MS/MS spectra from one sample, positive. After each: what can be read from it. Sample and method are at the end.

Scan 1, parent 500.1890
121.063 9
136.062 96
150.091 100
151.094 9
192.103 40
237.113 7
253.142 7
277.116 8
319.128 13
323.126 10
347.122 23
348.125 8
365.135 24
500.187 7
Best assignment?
Likely formula C22H25N7O7 ([M+H]+, ion C22H26N7O7+). tR 2.7 min.
Assigned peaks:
  m/z 500.187 precursor
  m/z 192.103 C11H14NO2+
  m/z 150.091 C9H12NO+
  m/z 136.062 C5H6N5+
Structure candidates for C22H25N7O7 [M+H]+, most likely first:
  COc1ccc(CC(NC(C)=O)C(=O)NC2C(C(=O)O)OC(n3cnc4c(N)ncnc43)C2O)cc1 (in silico) (0.18)
  something else (0.82)

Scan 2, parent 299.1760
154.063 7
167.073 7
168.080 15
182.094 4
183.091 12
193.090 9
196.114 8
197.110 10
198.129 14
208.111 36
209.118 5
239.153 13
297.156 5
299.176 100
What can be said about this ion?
Ion formula C18H23N2O2+; adduct and structure open. Class: Ergoline and derivatives. tR 2.8 min.
Assigned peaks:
  m/z 299.176 precursor
  m/z 239.153 C16H19N2+ (loss of C2H4O2)
  m/z 208.111 C15H14N+ (loss of C3H9NO2)
  m/z 198.129 C14H16N+
  m/z 183.091 C12H11N2+
  m/z 168.080 C12H10N+
  m/z 167.073 C12H9N+•

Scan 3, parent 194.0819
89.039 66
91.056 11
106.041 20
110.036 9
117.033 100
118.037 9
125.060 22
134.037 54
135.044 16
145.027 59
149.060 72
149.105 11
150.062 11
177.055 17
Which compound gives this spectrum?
Level 3: C10H11NO3 | [M+H]+ | Ferulamide or isomer | COc1cc(C=CC(N)=O)ccc1O. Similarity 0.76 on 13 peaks. tR 2.8 min.
Assigned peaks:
  m/z 177.055 C10H9O3+ (loss of NH3)
  m/z 149.060 C9H9O2+ (loss of CH3NO)
  m/z 145.027 C9H5O2+ (loss of CH7NO)
  m/z 135.044 C8H7O2+ (loss of C2H5NO)
  m/z 134.037 C8H6O2+•
  m/z 117.033 C8H5O+ (loss of C2H7NO2)
  m/z 106.041 C7H6O+•
  m/z 89.039 C7H5+

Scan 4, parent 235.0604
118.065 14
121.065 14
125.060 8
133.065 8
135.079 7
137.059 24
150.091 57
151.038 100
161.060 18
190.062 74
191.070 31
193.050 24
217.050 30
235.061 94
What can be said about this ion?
Likely formula C12H10O5 ([M+H]+, ion C12H11O5+). tR 2.8 min.
Assigned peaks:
  m/z 235.061 precursor
  m/z 217.050 C12H9O4+ (loss of H2O)
  m/z 193.050 C10H9O4+ (loss of C2H2O)
  m/z 191.070 C11H11O3+ (loss of CO2)
  m/z 190.062 C11H10O3+•
  m/z 161.060 C10H9O2+ (loss of C2H2O3)
  m/z 151.038 C8H7O3+ (loss of C4H4O2)
  m/z 133.065 C9H9O+
  m/z 121.065 C8H9O+
Structure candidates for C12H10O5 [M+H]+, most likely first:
  COc1ccc2c(CC(=O)O)cc(=O)oc2c1 (0.21)
  something else (0.79)

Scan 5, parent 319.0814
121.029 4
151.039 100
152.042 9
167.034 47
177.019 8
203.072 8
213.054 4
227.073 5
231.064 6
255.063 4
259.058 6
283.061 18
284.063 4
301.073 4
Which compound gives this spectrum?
Likely formula C16H14O7 ([M+H]+, ion C16H15O7+). tR 2.8 min.
Assigned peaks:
  m/z 283.061 C16H11O5+ (loss of 2 H2O)
  m/z 259.058 C14H11O5+ (loss of C2H4O2)
  m/z 231.064 C13H11O4+ (loss of C3H4O3)
  m/z 177.019 C9H5O4+
  m/z 167.034 C8H7O4+
  m/z 151.039 C8H7O3+
  m/z 121.029 C7H5O2+
Structure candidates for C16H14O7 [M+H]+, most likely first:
  Octoketide 4b, Cc1cc(O)cc2c1C(=O)CC(O)(Cc1cc(=O)cc(O)o1)O2 (0.29)
  Cc1cc(O)cc(O)c1C(=O)Cc1cc(O)cc(O)c1C(=O)O (in silico) (0.07)
  something else (0.64)

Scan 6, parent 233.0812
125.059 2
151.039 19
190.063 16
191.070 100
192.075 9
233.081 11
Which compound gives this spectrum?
Likely formula C13H12O4 ([M+H]+, ion C13H13O4+). tR 3.1 min.
Assigned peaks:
  m/z 233.081 precursor
  m/z 191.070 C11H11O3+ (loss of C2H2O)
  m/z 190.063 C11H10O3+•
  m/z 151.039 C8H7O3+ (loss of C5H6O)
Structure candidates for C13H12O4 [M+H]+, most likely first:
  Aloesone, CC(=O)Cc1cc(=O)c2c(C)cc(O)cc2o1 (0.22)
  2-acetonyl-5-hydroxy-7-methyl chromone, CC(=O)Cc1cc(=O)c2c(O)cc(C)cc2o1 (0.06)
  something else (0.72)

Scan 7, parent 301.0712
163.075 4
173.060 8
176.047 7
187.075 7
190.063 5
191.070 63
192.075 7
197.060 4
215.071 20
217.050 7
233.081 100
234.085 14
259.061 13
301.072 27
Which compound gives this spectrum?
Ion formula C16H13O6+; adduct and structure open. tR 3.2 min.
Assigned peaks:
  m/z 301.072 precursor
  m/z 259.061 C14H11O5+ (loss of C2H2O)
  m/z 217.050 C12H9O4+ (loss of C4H4O2)
  m/z 215.071 C13H11O3+ (loss of C3H2O3)
  m/z 197.060 C13H9O2+
  m/z 187.075 C12H11O2+
  m/z 173.060 C11H9O2+

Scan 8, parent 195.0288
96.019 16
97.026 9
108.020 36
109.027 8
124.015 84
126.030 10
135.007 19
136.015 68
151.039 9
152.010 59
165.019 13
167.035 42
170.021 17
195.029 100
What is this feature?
Ion formula C9H7O5+; adduct and structure open. tR 3.3 min.
Assigned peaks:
  m/z 195.029 precursor
  m/z 170.021 C7H6O5+•
  m/z 167.035 C8H7O4+ (loss of CO)
  m/z 165.019 C8H5O4+ (loss of CH2O)
  m/z 152.010 C7H4O4+•
  m/z 151.039 C8H7O3+ (loss of CO2)
  m/z 136.015 C7H4O3+•
  m/z 126.030 C6H6O3+•
  m/z 124.015 C6H4O3+•
  m/z 108.020 C6H4O2+•

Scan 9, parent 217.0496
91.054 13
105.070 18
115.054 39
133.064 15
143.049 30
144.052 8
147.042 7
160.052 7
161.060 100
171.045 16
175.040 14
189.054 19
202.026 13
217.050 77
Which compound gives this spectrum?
Ion formula C12H9O4+; adduct and structure open. tR 3.4 min.
Assigned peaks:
  m/z 217.050 precursor
  m/z 202.026 C11H6O4+•
  m/z 189.054 C11H9O3+ (loss of CO)
  m/z 171.045 C11H7O2+ (loss of CH2O2)
  m/z 161.060 C10H9O2+ (loss of C2O2)
  m/z 143.049 C10H7O+ (loss of C2H2O3)
  m/z 133.064 C9H9O+ (loss of C3O3)
  m/z 115.054 C9H7+

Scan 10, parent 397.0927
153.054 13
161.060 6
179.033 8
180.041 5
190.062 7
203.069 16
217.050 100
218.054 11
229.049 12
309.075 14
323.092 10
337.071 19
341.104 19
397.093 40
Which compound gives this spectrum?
Likely formula C21H16O8 ([M+H]+, ion C21H17O8+). tR 3.5 min.
Assigned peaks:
  m/z 397.093 precursor
  m/z 337.071 C19H13O6+ (loss of C2H4O2)
  m/z 323.092 C19H15O5+ (loss of C2H2O3)
  m/z 309.075 C18H13O5+ (loss of C3H4O3)
  m/z 229.049 C13H9O4+
  m/z 217.050 C12H9O4+
  m/z 203.069 C12H11O3+
  m/z 179.033 C9H7O4+
  m/z 161.060 C10H9O2+
  m/z 153.054 C8H9O3+

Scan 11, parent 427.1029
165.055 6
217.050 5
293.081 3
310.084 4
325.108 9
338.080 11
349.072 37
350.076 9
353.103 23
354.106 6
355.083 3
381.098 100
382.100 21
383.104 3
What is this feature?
Likely formula C22H18O9 ([M+H]+, ion C22H19O9+). tR 3.6 min.
Assigned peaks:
  m/z 381.098 C21H17O7+ (loss of CH2O2)
  m/z 353.103 C20H17O6+ (loss of C2H2O3)
  m/z 349.072 C20H13O6+ (loss of C2H6O3)
  m/z 338.080 C19H14O6+•
  m/z 325.108 C19H17O5+
  m/z 217.050 C12H9O4+
  m/z 165.055 C9H9O3+

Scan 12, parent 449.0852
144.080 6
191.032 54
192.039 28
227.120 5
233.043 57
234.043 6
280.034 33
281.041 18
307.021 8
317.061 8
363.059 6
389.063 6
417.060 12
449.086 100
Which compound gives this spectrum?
Likely formula C22H18O9 ([M+Na]+, ion C22H18NaO9+). Another ion of the same compound would help confirm this. tR 3.6 min.
Assigned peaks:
  m/z 449.086 precursor
  m/z 389.063 C20H14NaO7+ (loss of C2H4O2)
  m/z 317.061 C14H14NaO7+
  m/z 281.041 C14H10NaO5+
  m/z 192.039 C8H9NaO4+•
  m/z 191.032 C8H8NaO4+

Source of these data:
Organism: Pseudogymnoascus pannorum
Instrument: impact HD
Preparation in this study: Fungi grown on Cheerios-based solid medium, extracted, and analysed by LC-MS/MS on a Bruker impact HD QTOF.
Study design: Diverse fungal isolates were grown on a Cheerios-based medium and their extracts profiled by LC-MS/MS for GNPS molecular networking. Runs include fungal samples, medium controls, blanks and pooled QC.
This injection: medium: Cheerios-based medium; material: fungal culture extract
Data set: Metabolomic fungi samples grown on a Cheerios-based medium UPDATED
Tags: Metabolomic, fungi, Microbes, Cheerios
Repository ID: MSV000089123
